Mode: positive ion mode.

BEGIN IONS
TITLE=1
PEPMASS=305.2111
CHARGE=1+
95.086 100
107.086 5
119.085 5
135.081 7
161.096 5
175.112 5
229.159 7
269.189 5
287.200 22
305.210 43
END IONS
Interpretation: Ion formula C19H29O3+; adduct and structure open. RT = 9.5 min.
Peaks:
m/z 95.086 C7H11+
m/z 107.086 C8H11+
m/z 119.085 C9H11+
m/z 135.081 C9H11O+
m/z 161.096 C11H13O+
m/z 175.112 C12H15O+
m/z 229.159 C16H21O+ (C3H8O2 lost)
m/z 269.189 C19H25O+ (2 H2O lost)
m/z 287.200 C19H27O2+ (H2O lost)
m/z 305.210 precursor

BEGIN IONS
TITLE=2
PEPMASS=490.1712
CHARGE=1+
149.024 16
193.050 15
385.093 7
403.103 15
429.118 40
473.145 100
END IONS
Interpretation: C24H28NO10+; most likely C24H24O10 as [M+NH4]+. No structure assigned. Likely class: Carboxylic acids and derivatives. RT = 9.6 min.
Ranked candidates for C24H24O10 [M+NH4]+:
O=C1OCCOCCOC(=O)c2ccc(cc2)C(=O)OCCOCCOC(=O)c2ccc1cc2, p=22%
O=C1OCCOCCOC(=O)c2cccc(c2)C(=O)OCCOCCOC(=O)c2cccc1c2, p=13%
O=C1OCCOCCOC(=O)c2ccccc2C(=O)OCCOCCOC(=O)c2ccccc21, p=5%
not listed, p=60%
Peaks:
m/z 149.024 C8H5O3+
m/z 193.050 C10H9O4+
m/z 385.093 C20H17O8+
m/z 403.103 C20H19O9+ (C4H9NO lost)
m/z 429.118 C22H21O9+ (C2H7NO lost)
m/z 473.145 C24H25O10+ (NH3 lost)

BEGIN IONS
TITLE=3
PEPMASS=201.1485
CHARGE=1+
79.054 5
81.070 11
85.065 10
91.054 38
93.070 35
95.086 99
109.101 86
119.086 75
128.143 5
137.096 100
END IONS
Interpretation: C11H21O3+; most likely C11H20O3 as [M+H]+. No structure assigned. RT = 9.6 min.
Peaks:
m/z 79.054 C6H7+
m/z 81.070 C6H9+
m/z 85.065 C5H9O+
m/z 91.054 C7H7+
m/z 93.070 C7H9+
m/z 95.086 C7H11+
m/z 109.101 C8H13+ (C3H8O3 lost)
m/z 119.086 C9H11+ (C2H10O3 lost)
m/z 137.096 C9H13O+ (C2H8O2 lost)

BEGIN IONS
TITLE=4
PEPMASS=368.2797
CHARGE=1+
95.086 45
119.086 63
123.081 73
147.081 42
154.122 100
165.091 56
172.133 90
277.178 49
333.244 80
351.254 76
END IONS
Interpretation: Ion formula C21H38NO4+; adduct and structure open. RT = 9.6 min.
Peaks:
m/z 95.086 C7H11+
m/z 119.086 C9H11+
m/z 123.081 C8H11O+
m/z 147.081 C10H11O+
m/z 154.122 C9H16NO+
m/z 165.091 C10H13O2+
m/z 172.133 C9H18NO2+
m/z 351.254 C21H35O4+ (NH3 lost)

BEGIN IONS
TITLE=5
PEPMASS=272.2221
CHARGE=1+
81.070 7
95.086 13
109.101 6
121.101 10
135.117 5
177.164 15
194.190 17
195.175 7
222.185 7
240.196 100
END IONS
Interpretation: Ion formula C15H30NO3+; adduct and structure open. RT = 9.7 min.
Peaks:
m/z 81.070 C6H9+
m/z 95.086 C7H11+
m/z 109.101 C8H13+
m/z 121.101 C9H13+
m/z 135.117 C10H15+
m/z 177.164 C13H21+ (C2H9NO3 lost)
m/z 194.190 C13H24N+ (C2H6O3 lost)
m/z 195.175 C13H23O+ (C2H7NO2 lost)
m/z 222.185 C14H24NO+ (CH6O2 lost)
m/z 240.196 C14H26NO2+ (CH4O lost)

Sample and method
Source given for the study: environmental samples
Mass spectrometer: Q Exactive
Sample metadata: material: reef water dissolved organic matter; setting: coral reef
Title: Moorea2021 Diel PearlJam Recharge
